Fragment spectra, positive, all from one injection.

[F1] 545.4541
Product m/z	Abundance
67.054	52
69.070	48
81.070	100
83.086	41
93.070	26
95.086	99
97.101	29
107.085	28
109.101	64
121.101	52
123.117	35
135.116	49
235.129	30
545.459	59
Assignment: Unknown. Retention time: 24.4 min.

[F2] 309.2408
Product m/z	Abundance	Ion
55.055	13	C4H7+
57.034	21	C3H5O+
59.050	100	C3H7O+
67.055	19	C5H7+
69.070	22	C5H9+
81.070	28	C6H9+
83.086	14	C6H11+
95.086	34	C7H11+
109.101	29	C8H13+
117.091	12	C6H13O2+
123.116	12	C9H15+
133.101	12	C10H13+
135.116	11	C10H15+
309.241	45	precursor
Assignment: Ion formula C19H33O3+; adduct and structure open. Confidence 1.00. Retention time: 25.4 min.

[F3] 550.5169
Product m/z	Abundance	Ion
57.070	10	C4H9+
67.055	9	C5H7+
69.070	17	C5H9+
71.086	11	C5H11+
74.097	10	C4H12N+
81.070	19	C6H9+
83.086	15	C6H11+
95.086	23	C7H11+
97.101	10	C7H13+
109.101	11	C8H13+
121.101	7	C9H13+
250.252	9	C17H32N+
262.252	100	C18H32N+
280.263	17	C18H34NO+
Assignment: Ion formula C35H68NO3+; adduct and structure open. Confidence 0.98. Retention time: 25.6 min.

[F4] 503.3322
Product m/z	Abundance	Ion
56.995	3	H2NaO2+
62.932	4
93.070	3	C7H9+
131.040	3
195.099	22	C9H16NaO3+
234.925	3
239.759	3
251.125	13	C12H20NaO4+
309.241	4	C19H33O3+
341.343	4
344.914	4
399.304	3
438.269	4
503.333	100	precursor
Assignment: Ion formula C28H48NaO6+; adduct and structure open. Confidence 0.94. Retention time: 25.9 min.

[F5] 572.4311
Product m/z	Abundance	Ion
57.070	2
69.070	3
81.070	2
83.086	3
97.101	3
109.101	2
121.101	3
124.006	4
135.116	3
150.021	10	C4H8NO3S+
250.252	73	C17H32N+
318.209	2
332.224	100	C17H34NO3S+
Assignment: Ion formula C32H62NO5S+; adduct and structure open. Likely class: Fatty Acyls. Confidence 0.98. Retention time: 26.0 min.
Candidates, with the chance of each: CCCCCC=CCCCCCCCC(=O)NC(CS(=O)(=O)O)C(O)C=CCCCCCCCCCCCC as [M+H]+ (0.28) | CC(C)CCCCCCCCCC=CC(O)C(CS(=O)(=O)O)NC(=O)C(O)CCCCCCCCCCC(C)C as [M+H-H2O]+ (0.09) | none of these (0.63)

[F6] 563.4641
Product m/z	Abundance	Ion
67.055	46	C5H7+
69.070	69	C5H9+
81.070	100	C6H9+
83.086	77	C6H11+
95.086	99	C7H11+
97.101	61	C7H13+
107.085	37	C8H11+
109.101	70	C8H13+
121.101	51	C9H13+
123.117	48	C9H15+
133.100	44	C10H13+
135.116	49	C10H15+
471.418	66	C32H55O2+ (loss of C3H8O3)
545.454	40	C35H61O4+ (loss of H2O)
Assignment: Tentative composition C35H63O5+. Confidence 0.79. Retention time: 26.3 min.

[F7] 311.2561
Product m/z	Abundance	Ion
55.055	28	C4H7+
57.034	33	C3H5O+
57.070	27	C4H9+
67.055	35	C5H7+
69.070	66	C5H9+
81.070	61	C6H9+
83.086	64	C6H11+
95.086	45	C7H11+
97.101	40	C7H13+
109.101	28	C8H13+
121.101	42	C9H13+
135.116	31	C10H15+
149.132	24	C11H17+
311.257	100	precursor
Assignment: Ion formula C19H35O3+; adduct and structure open. Likely class: Glycerolipids. May be an in-source fragment. Confidence 1.00. Retention time: 26.4 min.

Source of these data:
Organism or sample type: Erythrobacter vulgaris
Mass spectrometer: Q Exactive Plus
Preparation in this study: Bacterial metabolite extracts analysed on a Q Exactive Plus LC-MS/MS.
Material: bacterial metabolite extract
Setting: Wadden Sea isolate
Study: microbeMASST submission MPI Bremen
Accession: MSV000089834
